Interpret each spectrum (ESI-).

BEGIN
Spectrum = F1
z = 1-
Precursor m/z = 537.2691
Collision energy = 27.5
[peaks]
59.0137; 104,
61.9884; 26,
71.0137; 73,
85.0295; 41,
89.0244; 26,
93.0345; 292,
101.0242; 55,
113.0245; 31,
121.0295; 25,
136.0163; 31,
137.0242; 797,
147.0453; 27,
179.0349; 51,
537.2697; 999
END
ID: Ion C28H41O10-, likely [M-H]- of C28H42O10; structure open.
Fragment ions: 59.0137 = C2H3O2-; 71.0137 = C3H3O2-; 85.0295 = C4H5O2-; 93.0345 = C6H5O-; 101.0242 = C4H5O3-; 137.0242 = C7H5O3-; 179.0349 = C9H7O4-; 537.2697 = precursor

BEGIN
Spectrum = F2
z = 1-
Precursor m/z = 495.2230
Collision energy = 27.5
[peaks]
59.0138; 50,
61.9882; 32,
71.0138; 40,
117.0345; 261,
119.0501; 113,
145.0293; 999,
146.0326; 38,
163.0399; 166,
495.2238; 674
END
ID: Ion C25H35O10-, likely [M-H]- of C25H36O10; structure open.
Fragment ions: 59.0138 = C2H3O2-; 71.0138 = C3H3O2-; 117.0345 = C8H5O-; 119.0501 = C8H7O-; 145.0293 = C9H5O2-; 163.0399 = C9H7O3-; 495.2238 = precursor

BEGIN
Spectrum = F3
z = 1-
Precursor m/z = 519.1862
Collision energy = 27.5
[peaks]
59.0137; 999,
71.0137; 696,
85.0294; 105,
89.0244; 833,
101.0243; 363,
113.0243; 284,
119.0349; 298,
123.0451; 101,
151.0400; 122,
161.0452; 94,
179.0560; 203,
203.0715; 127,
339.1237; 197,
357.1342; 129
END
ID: Ion C26H31O11-, likely [M-H]- of C26H32O11; structure open.
Fragment ions: 59.0137 = C2H3O2-; 71.0137 = C3H3O2-; 85.0294 = C4H5O2-; 89.0244 = C3H5O3-; 101.0243 = C4H5O3-; 113.0243 = C5H5O3-; 119.0349 = C4H7O4-; 123.0451 = C7H7O2-; 151.0400 = C8H7O3-; 161.0452 = C6H9O5-; 179.0560 = C6H11O6-; 203.0715 = C12H11O3-; 339.1237 = C20H19O5-; 357.1342 = C20H21O6-

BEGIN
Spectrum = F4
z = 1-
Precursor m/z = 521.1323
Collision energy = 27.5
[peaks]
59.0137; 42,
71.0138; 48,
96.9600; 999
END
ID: Ion C21H29O13S-, likely [M-H]- of C21H30O13S; structure open.
Fragment ions: 59.0137 = C2H3O2-; 71.0138 = C3H3O2-; 96.9600 = HO4S-

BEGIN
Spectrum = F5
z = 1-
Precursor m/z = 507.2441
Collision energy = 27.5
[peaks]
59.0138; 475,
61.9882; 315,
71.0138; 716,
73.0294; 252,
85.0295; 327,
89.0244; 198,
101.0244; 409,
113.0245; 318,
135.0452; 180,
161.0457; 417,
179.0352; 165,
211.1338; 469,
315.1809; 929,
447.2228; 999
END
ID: The ion is C23H39O12-. Likely class: Prenol lipids.
Fragment ions: 59.0138 = C2H3O2-; 71.0138 = C3H3O2-; 73.0294 = C3H5O2-; 85.0295 = C4H5O2-; 89.0244 = C3H5O3-; 101.0244 = C4H5O3-; 113.0245 = C5H5O3-; 135.0452 = C8H7O2-; 161.0457 = C6H9O5-; 179.0352 = C9H7O4-; 211.1338 = C12H19O3-; 315.1809 = C16H27O6-; 447.2228 = C21H35O10- (C2H4O2 lost)

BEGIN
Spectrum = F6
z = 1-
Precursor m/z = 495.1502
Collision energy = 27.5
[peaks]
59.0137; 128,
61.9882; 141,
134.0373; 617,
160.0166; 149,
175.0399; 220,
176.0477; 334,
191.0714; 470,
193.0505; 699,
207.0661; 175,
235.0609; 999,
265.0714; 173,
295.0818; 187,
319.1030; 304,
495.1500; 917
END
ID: The ion is C23H27O12-.
Fragment ions: 59.0137 = C2H3O2-; 134.0373 = C8H6O2-•; 175.0399 = C10H7O3-; 176.0477 = C10H8O3-•; 191.0714 = C11H11O3-; 193.0505 = C10H9O4-; 207.0661 = C11H11O4-; 235.0609 = C12H11O5-; 265.0714 = C13H13O6-; 295.0818 = C14H15O7-; 319.1030 = C13H19O9-; 495.1500 = precursor

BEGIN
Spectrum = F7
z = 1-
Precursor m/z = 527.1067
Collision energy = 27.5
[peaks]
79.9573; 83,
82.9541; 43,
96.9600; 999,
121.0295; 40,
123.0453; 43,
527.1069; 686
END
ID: Ion C19H27O15S-, likely [M-H]- of C19H28O15S; structure open.
Fragment ions: 96.9600 = HO4S-; 121.0295 = C7H5O2-; 123.0453 = C7H7O2-; 527.1069 = precursor

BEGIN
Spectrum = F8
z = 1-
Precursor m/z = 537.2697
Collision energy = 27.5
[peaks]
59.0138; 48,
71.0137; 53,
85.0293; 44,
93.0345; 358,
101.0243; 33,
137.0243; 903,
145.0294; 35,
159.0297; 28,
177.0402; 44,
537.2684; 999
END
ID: Ion C28H41O10-, likely [M-H]- of C28H42O10; structure open.
Fragment ions: 59.0138 = C2H3O2-; 71.0137 = C3H3O2-; 85.0293 = C4H5O2-; 93.0345 = C6H5O-; 137.0243 = C7H5O3-; 177.0402 = C6H9O6-; 537.2684 = precursor

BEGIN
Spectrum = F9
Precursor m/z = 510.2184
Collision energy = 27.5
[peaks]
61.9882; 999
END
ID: Unassigned.

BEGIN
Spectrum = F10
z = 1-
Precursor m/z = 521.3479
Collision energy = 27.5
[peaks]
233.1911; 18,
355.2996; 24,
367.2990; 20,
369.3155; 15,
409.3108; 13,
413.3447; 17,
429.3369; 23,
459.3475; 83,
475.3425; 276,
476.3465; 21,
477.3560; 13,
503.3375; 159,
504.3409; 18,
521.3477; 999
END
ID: The ion is C30H49O7-.
Fragment ions: 233.1911 = C16H25O-; 369.3155 = C26H41O-; 409.3108 = C28H41O2-; 413.3447 = C28H45O2-; 429.3369 = C28H45O3- (C2H4O4 lost); 459.3475 = C29H47O4- (CH2O3 lost); 475.3425 = C29H47O5- (CH2O2 lost); 503.3375 = C30H47O6- (H2O lost); 521.3477 = precursor

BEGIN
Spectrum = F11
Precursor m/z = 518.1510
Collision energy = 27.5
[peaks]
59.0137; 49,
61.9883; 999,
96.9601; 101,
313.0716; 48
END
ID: Unknown.

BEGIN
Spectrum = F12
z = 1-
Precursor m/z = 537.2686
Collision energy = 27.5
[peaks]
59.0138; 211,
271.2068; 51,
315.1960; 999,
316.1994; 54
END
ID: Ion C28H41O10-, likely [M-H]- of C28H42O10; structure open.
Fragment ions: 59.0138 = C2H3O2-; 271.2068 = C19H27O-; 315.1960 = C20H27O3-

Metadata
Study organism: Salix chienii
Instrument: Q Exactive
Title: Reference metabolome of Salix chienii, several tissues, redundant spectra removed
